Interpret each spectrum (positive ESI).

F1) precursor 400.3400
data = [(400.3415,473,"C23H46NO4+ (precursor)"),(341.2685,31),(255.8019,23),(184.0734,264),(124.9997,22),(91.0542,26),(86.0969,145,"C5H12N+"),(85.0288,1000,"C4H5O2+"),(84.0812,25),(81.0705,49,"C6H9+"),(60.0815,89,"C3H10N+"),(57.0705,44,"C4H9+"),(52.9562,23)]
Call: [M+H]+ of CAR 16:0, C23H45NO4 (rule-based lipid annotation). RT 397 s.

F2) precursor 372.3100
data = [(284.2668,27),(283.2627,1000,"C18H35O2+"),(271.0998,34),(184.0730,55),(132.9954,26),(97.1014,14),(95.0858,49,"C7H11+"),(86.0966,32),(85.1014,43,"C6H13+"),(83.0859,41,"C6H11+"),(81.0703,37),(79.0545,12),(73.0289,32),(71.0860,75,"C5H11+"),(69.0704,62,"C5H9+"),(67.0547,37),(57.0706,147,"C4H9+"),(55.0549,35)]
Call: Composition C21H42NO4+; not identified further. RT 400 s.

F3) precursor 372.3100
data = [(283.2627,1000,"C18H35O2+"),(184.0731,72),(124.9995,12),(118.9800,15),(109.1011,16),(97.1014,13),(95.0857,51,"C7H11+"),(86.0968,41,"C5H12N+"),(85.1014,19),(83.0859,35),(81.0703,59,"C6H9+"),(79.0545,18),(73.0288,32),(71.0860,82,"C5H11+"),(69.0705,48,"C5H9+"),(67.0549,48,"C5H7+"),(57.0706,157,"C4H9+"),(55.0549,36)]
Call: Composition C21H42NO4+; not identified further. RT 401 s.

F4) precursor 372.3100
data = [(356.2119,23),(283.2625,1000,"C18H35O2+"),(184.0730,85),(176.9851,24),(117.0696,18),(109.1015,51,"C8H13+"),(97.1014,28),(95.0857,65,"C7H11+"),(86.0966,55,"C5H12N+"),(85.1013,18),(83.0861,18),(81.0702,53,"C6H9+"),(79.0545,21),(73.0287,19),(71.0860,79,"C5H11+"),(69.0703,54,"C5H9+"),(57.0706,141,"C4H9+"),(55.0548,30)]
Call: Composition C21H42NO4+; not identified further. RT 403 s.

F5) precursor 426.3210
data = [(390.2956,25),(186.1487,88,"C10H20NO2+"),(184.0730,556),(180.9570,24),(124.9996,132),(109.1014,41,"C8H13+"),(107.0855,29),(104.1070,122,"C5H14NO+"),(95.0859,29),(86.0967,237,"C5H12N+"),(85.0288,1000,"C4H5O2+"),(83.0860,35),(81.0703,38),(79.0547,26),(71.0862,27),(69.0705,34),(60.0814,129,"C3H10N+"),(57.0706,36)]
Call: [M+H]+ of CAR 17:2;O, C24H43NO5 (rule-based lipid annotation). RT 404 s.

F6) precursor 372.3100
data = [(356.2102,27),(305.2108,29),(287.1990,39),(283.2625,1000,"C18H35O2+"),(184.0733,165),(145.1008,34),(109.1013,26),(95.0859,104,"C7H11+"),(93.0702,46,"C7H9+"),(86.0967,43,"C5H12N+"),(83.0859,33),(81.0703,123,"C6H9+"),(79.0547,46,"C6H7+"),(71.0862,93,"C5H11+"),(69.0703,95,"C5H9+"),(67.0549,86,"C5H7+"),(57.0705,167,"C4H9+"),(55.0549,40)]
Call: Composition C21H42NO4+; not identified further. RT 404 s.

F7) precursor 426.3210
data = [(186.1482,270,"C10H20NO2+"),(184.0732,1000),(154.1221,75,"C9H16NO+"),(124.9998,294),(109.1013,67,"C8H13+"),(104.1074,160,"C5H14NO+"),(95.0857,47,"C7H11+"),(89.0599,59),(86.0967,532,"C5H12N+"),(85.0288,612,"C4H5O2+"),(81.0705,47,"C6H9+"),(69.0704,52,"C5H9+"),(67.0547,66,"C5H7+"),(60.0814,153,"C3H10N+"),(59.0499,56,"C3H7O+"),(57.0705,48,"C4H9+"),(56.0501,70,"C3H6N+"),(55.0549,69,"C4H7+")]
Call: acylcarnitine; CAR 17:2;O; C24H43NO5; [M+H]+. RT 405 s.

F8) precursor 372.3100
data = [(356.2109,236),(283.2627,618,"C18H35O2+"),(236.1277,67),(184.0732,130),(134.0445,1000,"C4H8NO4+"),(116.0342,231,"C4H6NO3+"),(109.1013,66,"C8H13+"),(95.0857,96,"C7H11+"),(88.0396,568,"C3H6NO2+"),(86.0966,90,"C5H12N+"),(81.0702,280,"C6H9+"),(79.0543,70,"C6H7+"),(74.0241,337,"C2H4NO2+"),(71.0859,259,"C5H11+"),(69.0702,84,"C5H9+"),(67.0547,111,"C5H7+"),(57.0706,378,"C4H9+"),(55.0548,85,"C4H7+")]
Call: Composition C21H42NO4+; not identified further. Class: Carboxylic acids and derivatives. RT 437 s.

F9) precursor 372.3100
data = [(356.2106,80),(283.2635,451,"C18H35O2+"),(184.0732,124),(134.0447,1000,"C4H8NO4+"),(123.1165,54,"C9H15+"),(116.0342,282,"C4H6NO3+"),(109.1015,88,"C8H13+"),(95.0857,211,"C7H11+"),(88.0396,512,"C3H6NO2+"),(86.0967,112,"C5H12N+"),(83.0863,57,"C6H11+"),(81.0701,100,"C6H9+"),(74.0242,343,"C2H4NO2+"),(71.0860,124,"C5H11+"),(69.0704,195,"C5H9+"),(67.0549,95,"C5H7+"),(57.0706,230,"C4H9+"),(55.0550,68,"C4H7+")]
Call: Composition C21H42NO4+; not identified further. Class: Carboxylic acids and derivatives. RT 438 s.

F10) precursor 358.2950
data = [(358.2958,60,"C20H40NO4+ (precursor)"),(342.1961,175),(265.2737,62),(264.2676,78),(184.0732,425),(125.0002,63),(120.0656,1000,"C4H10NO3+"),(115.9644,72),(102.0555,450,"C4H8NO2+"),(95.0858,76,"C7H11+"),(93.0701,51),(86.0967,247),(81.0705,53,"C6H9+"),(74.0605,442,"C3H8NO+"),(71.0861,57,"C5H11+"),(69.0704,109,"C5H9+"),(57.0706,77,"C4H9+"),(56.0502,223,"C3H6N+")]
Call: Formula C20H39NO4, ion [M+H]+. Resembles Thr-C16:0 (CCCCCCCCCCCCCCCC(=O)NC(C(=O)O)C(C)O) but not peak for peak; possibly an isomer. The spectrum does not separate it from CCCCCCCCCCCCCCCC(=O)NC(CCO)C(=O)O. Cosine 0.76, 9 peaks. RT 449 s.

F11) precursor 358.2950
data = [(342.1942,455),(324.1078,114),(307.0467,121),(184.0874,115),(184.0741,805),(156.9555,118),(125.0001,132),(120.0652,1000,"C4H10NO3+"),(102.0551,503,"C4H8NO2+"),(95.0856,234,"C7H11+"),(86.0966,252,"C5H12N+"),(79.0546,136,"C6H7+"),(74.0605,590,"C3H8NO+"),(71.0859,117,"C5H11+"),(69.0704,225,"C5H9+"),(67.0547,127,"C5H7+"),(57.0705,264,"C4H9+"),(56.0501,153,"C3H6N+")]
Call: Level 4: C20H40NO4+. RT 452 s.

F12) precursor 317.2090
data = [(285.2209,627),(267.2101,374),(169.1007,423,"C13H13+"),(159.1167,349,"C12H15+"),(145.1010,601,"C11H13+"),(141.0695,335,"C11H9+"),(133.1008,364,"C10H13+"),(131.0854,737,"C10H11+"),(129.0697,365,"C10H9+"),(119.0857,476,"C9H11+"),(117.0700,618,"C9H9+"),(105.0702,837,"C8H9+"),(93.0704,509,"C7H9+"),(91.0546,1000,"C7H7+"),(81.0703,589,"C6H9+"),(79.0546,328,"C6H7+"),(67.0549,593,"C5H7+"),(55.0550,340,"C4H7+")]
Call: Best ion formula, uncertain: C20H29O3+. RT 461 s.

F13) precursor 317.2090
data = [(285.2209,665),(267.2102,381),(243.2103,239,"C18H27+"),(183.1169,252,"C14H15+"),(169.1011,416,"C13H13+"),(145.1010,499,"C11H13+"),(141.0697,331,"C11H9+"),(131.0855,655,"C10H11+"),(129.0699,441,"C10H9+"),(119.0857,336,"C9H11+"),(117.0700,571,"C9H9+"),(105.0701,566,"C8H9+"),(95.0859,263,"C7H11+"),(93.0702,323,"C7H9+"),(91.0546,1000,"C7H7+"),(81.0704,445,"C6H9+"),(79.0547,249,"C6H7+"),(67.0548,438,"C5H7+")]
Call: Best ion formula, uncertain: C20H29O3+. RT 462 s.

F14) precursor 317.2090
data = [(285.2210,602),(267.2102,430),(243.2103,235,"C18H27+"),(183.1166,299,"C14H15+"),(169.1011,394,"C13H13+"),(145.1009,473,"C11H13+"),(141.0695,308,"C11H9+"),(131.0854,603,"C10H11+"),(129.0699,448,"C10H9+"),(119.0855,417,"C9H11+"),(117.0700,545,"C9H9+"),(105.0701,693,"C8H9+"),(95.0858,232,"C7H11+"),(93.0702,328,"C7H9+"),(91.0545,1000,"C7H7+"),(81.0703,443,"C6H9+"),(79.0547,327,"C6H7+"),(67.0548,398,"C5H7+")]
Call: Best ion formula, uncertain: C20H29O3+. RT 463 s.

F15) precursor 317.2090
data = [(285.2209,576),(267.2104,284),(183.1165,318,"C14H15+"),(169.1008,373,"C13H13+"),(159.1167,280,"C12H15+"),(145.1010,436,"C11H13+"),(141.0699,347,"C11H9+"),(133.1012,272,"C10H13+"),(131.0855,703,"C10H11+"),(129.0696,378,"C10H9+"),(119.0857,431,"C9H11+"),(117.0701,531,"C9H9+"),(105.0702,712,"C8H9+"),(93.0701,348,"C7H9+"),(91.0546,1000,"C7H7+"),(81.0702,445,"C6H9+"),(79.0547,288,"C6H7+"),(67.0549,456,"C5H7+")]
Call: Best ion formula, uncertain: C20H29O3+. RT 465 s.

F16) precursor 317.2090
data = [(285.2212,478),(267.2094,334),(201.1267,246,"C14H17O+"),(169.1011,285,"C13H13+"),(145.1010,484,"C11H13+"),(141.0697,262,"C11H9+"),(131.0854,652,"C10H11+"),(129.0699,382,"C10H9+"),(119.0856,553,"C9H11+"),(117.0699,567,"C9H9+"),(105.0701,690,"C8H9+"),(95.0858,283,"C7H11+"),(93.0702,386,"C7H9+"),(91.0546,1000,"C7H7+"),(81.0703,498,"C6H9+"),(79.0547,267,"C6H7+"),(67.0548,498,"C5H7+"),(55.0549,278,"C4H7+")]
Call: Best ion formula, uncertain: C20H29O3+. RT 466 s.
Possible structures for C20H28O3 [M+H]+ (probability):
- CC(C)c1ccc2c(c1)C(O)CC1C(C)(C(=O)O)CCCC21C (0.18)
- not listed (0.82)

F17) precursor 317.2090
data = [(285.2209,475),(267.2102,279),(183.1168,215,"C14H15+"),(169.1005,227,"C13H13+"),(145.1009,396,"C11H13+"),(141.0695,215,"C11H9+"),(133.1010,219,"C10H13+"),(131.0855,629,"C10H11+"),(129.0699,321,"C10H9+"),(119.0856,362,"C9H11+"),(117.0699,494,"C9H9+"),(105.0701,665,"C8H9+"),(95.0859,288,"C7H11+"),(93.0703,295,"C7H9+"),(91.0546,1000,"C7H7+"),(81.0703,459,"C6H9+"),(79.0547,286,"C6H7+"),(67.0549,404,"C5H7+")]
Call: Best ion formula, uncertain: C20H29O3+. RT 467 s.

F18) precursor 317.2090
data = [(285.2209,484),(267.2102,327),(183.1167,232,"C14H15+"),(159.1167,226,"C12H15+"),(145.1010,378,"C11H13+"),(133.1011,267,"C10H13+"),(131.0855,599,"C10H11+"),(129.0699,284,"C10H9+"),(119.0856,427,"C9H11+"),(117.0698,414,"C9H9+"),(105.0701,747,"C8H9+"),(95.0859,314,"C7H11+"),(93.0702,337,"C7H9+"),(91.0546,1000,"C7H7+"),(81.0703,450,"C6H9+"),(79.0547,236,"C6H7+"),(67.0548,460,"C5H7+"),(55.0549,220,"C4H7+")]
Call: Best ion formula, uncertain: C20H29O3+. RT 469 s.

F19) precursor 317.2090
data = [(285.2208,540),(267.2102,357),(183.1165,305,"C14H15+"),(159.1165,214,"C12H15+"),(145.1010,421,"C11H13+"),(133.1013,255,"C10H13+"),(131.0855,637,"C10H11+"),(129.0697,208,"C10H9+"),(119.0856,461,"C9H11+"),(117.0700,444,"C9H9+"),(105.0701,681,"C8H9+"),(95.0858,263,"C7H11+"),(93.0702,307,"C7H9+"),(91.0546,1000,"C7H7+"),(81.0703,433,"C6H9+"),(79.0548,192,"C6H7+"),(67.0548,432,"C5H7+"),(55.0550,197,"C4H7+")]
Call: Best ion formula, uncertain: C20H29O3+. RT 471 s.

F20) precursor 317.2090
data = [(285.2206,443),(267.2106,335),(183.1167,249,"C14H15+"),(175.1483,203,"C13H19+"),(145.1007,338,"C11H13+"),(141.0700,208,"C11H9+"),(133.1011,227,"C10H13+"),(131.0856,551,"C10H11+"),(119.0856,406,"C9H11+"),(117.0699,310,"C9H9+"),(105.0701,632,"C8H9+"),(95.0859,232,"C7H11+"),(93.0702,295,"C7H9+"),(91.0546,1000,"C7H7+"),(81.0703,476,"C6H9+"),(79.0548,279,"C6H7+"),(67.0548,387,"C5H7+"),(55.0550,219,"C4H7+")]
Call: Best ion formula, uncertain: C20H29O3+. RT 472 s.

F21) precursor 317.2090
data = [(285.2214,396),(267.2107,233),(243.2112,241,"C18H27+"),(145.1013,276,"C11H13+"),(131.0856,469,"C10H11+"),(129.0700,229,"C10H9+"),(121.1012,140,"C9H13+"),(119.0856,469,"C9H11+"),(117.0699,369,"C9H9+"),(105.0702,467,"C8H9+"),(95.0857,333,"C7H11+"),(93.0703,335,"C7H9+"),(91.0546,1000,"C7H7+"),(81.0703,474,"C6H9+"),(79.0546,213,"C6H7+"),(69.0706,269,"C5H9+"),(67.0549,376,"C5H7+"),(55.0550,231,"C4H7+")]
Call: Best ion formula, uncertain: C20H29O3+. RT 473 s.

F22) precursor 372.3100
data = [(356.2116,134),(331.2239,132),(283.2631,188),(280.2349,43),(184.0730,167),(106.0501,1000,"C3H8NO3+"),(95.0858,135,"C7H11+"),(88.0394,188,"C3H6NO2+"),(86.0966,50),(85.1013,52,"C6H13+"),(83.0858,58),(81.0703,146,"C6H9+"),(71.0860,117,"C5H11+"),(69.0705,60),(67.0549,107,"C5H7+"),(60.0450,509,"C2H6NO+"),(57.0706,171,"C4H9+"),(55.0549,41)]
Call: [M+H]+ of C21H41NO4. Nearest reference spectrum Ser-C18:0, CCCCCCCCCCCCCCCCCC(=O)NC(CO)C(=O)O; the fit is partial, so an isomer is as likely. Chain, branch and double-bond positions are not determined. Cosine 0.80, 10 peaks. RT 476 s.

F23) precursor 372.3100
data = [(356.2114,39),(354.2998,19),(331.2237,60),(283.2624,88),(184.0729,59),(109.1013,46,"C8H13+"),(106.0500,1000,"C3H8NO3+"),(97.1015,22),(95.0859,90,"C7H11+"),(88.0397,155,"C3H6NO2+"),(85.1014,45,"C6H13+"),(83.0860,52),(81.0703,73,"C6H9+"),(71.0861,70,"C5H11+"),(69.0703,20),(67.0548,49,"C5H7+"),(60.0450,469,"C2H6NO+"),(57.0706,106,"C4H9+")]
Call: Putatively Ser-C18:0 (C21H41NO4, [M+H]+): CCCCCCCCCCCCCCCCCC(=O)NC(CO)C(=O)O Chain, branch and double-bond positions are not determined. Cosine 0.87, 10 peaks. RT 477 s.

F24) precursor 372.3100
data = [(356.2101,57),(344.1762,25),(331.2232,82),(283.2627,149),(184.0733,95),(109.1013,24,"C8H13+"),(106.0501,1000,"C3H8NO3+"),(95.0859,79,"C7H11+"),(88.0397,172,"C3H6NO2+"),(86.0968,29),(85.1016,24,"C6H13+"),(83.0858,34),(81.0704,86,"C6H9+"),(71.0859,81,"C5H11+"),(69.0704,38),(67.0549,30,"C5H7+"),(60.0450,495,"C2H6NO+"),(57.0706,120,"C4H9+")]
Call: Level 3: C21H41NO4 | [M+H]+ | Ser-C18:0 or isomer | CCCCCCCCCCCCCCCCCC(=O)NC(CO)C(=O)O Branching and double-bond position are not determined by this spectrum. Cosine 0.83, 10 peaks. RT 478 s.

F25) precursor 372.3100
data = [(356.2110,120),(331.2248,212),(283.2626,422),(264.2683,64),(184.0732,411),(106.0501,1000,"C3H8NO3+"),(95.0859,239,"C7H11+"),(88.0396,218,"C3H6NO2+"),(86.0970,217),(85.1012,96,"C6H13+"),(83.0856,62),(81.0703,110,"C6H9+"),(79.0545,67),(71.0860,106,"C5H11+"),(69.0704,86),(67.0549,70,"C5H7+"),(60.0450,585,"C2H6NO+"),(57.0705,234,"C4H9+")]
Call: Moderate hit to Ser-C18:0, CCCCCCCCCCCCCCCCCC(=O)NC(CO)C(=O)O; C21H41NO4 as [M+H]+. The formula is firmer than the structure. Chain, branch and double-bond positions are not determined. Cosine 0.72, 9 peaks. RT 481 s.

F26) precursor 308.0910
data = [(137.1326,132),(123.1168,207),(110.1048,144),(109.1013,429),(107.0858,86),(97.1013,69),(96.0891,206),(95.0858,1000),(93.0703,107),(83.0860,120),(82.0737,167),(81.0703,956),(79.0547,104,"C6H7+"),(69.0704,144),(68.0581,66),(67.0548,538,"C5H7+"),(57.0705,114),(55.0550,142,"C4H7+")]
Call: Level 4: C18H14NO4+. RT 489 s.

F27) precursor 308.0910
data = [(151.1478,61),(137.1323,104),(123.1169,223),(121.1011,86),(110.1046,115),(109.1014,432),(107.0859,74),(96.0892,188),(95.0859,1000),(93.0702,128),(83.0859,90),(82.0737,162),(81.0703,956),(79.0548,123,"C6H7+"),(69.0704,169),(67.0548,529,"C5H7+"),(57.0706,68),(55.0549,166,"C4H7+")]
Call: Level 4: C18H14NO4+. RT 490 s.

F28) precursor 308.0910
data = [(137.1323,114),(135.1167,61),(123.1169,223),(110.1047,90),(109.1014,437),(107.0859,83),(96.0892,191),(95.0859,943),(93.0703,100),(83.0859,87),(82.0736,160),(81.0704,1000),(79.0547,95,"C6H7+"),(69.0704,173),(68.0583,76),(67.0549,521,"C5H7+"),(57.0707,72),(55.0550,159,"C4H7+")]
Call: Formula only (level 4): ion C18H14NO4+; adduct uncertain. RT 491 s.

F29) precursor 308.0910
data = [(151.1480,79),(137.1324,100),(124.1203,78),(123.1169,251),(110.1047,94),(109.1014,471),(97.1013,84),(96.0891,208),(95.0859,1000),(93.0702,121),(83.0860,104),(82.0737,172),(81.0704,945),(79.0548,130,"C6H7+"),(69.0705,200),(67.0548,556,"C5H7+"),(57.0706,83),(55.0550,138,"C4H7+")]
Call: The ion is best explained as C18H14NO4+. RT 492 s.

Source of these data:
Source: Papio
MS platform: Q Exactive
Preparation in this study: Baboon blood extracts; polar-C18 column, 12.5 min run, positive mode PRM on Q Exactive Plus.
Material: blood
Method: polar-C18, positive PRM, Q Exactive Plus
Data set: Massive UTEP BB Pos PRM 04192019
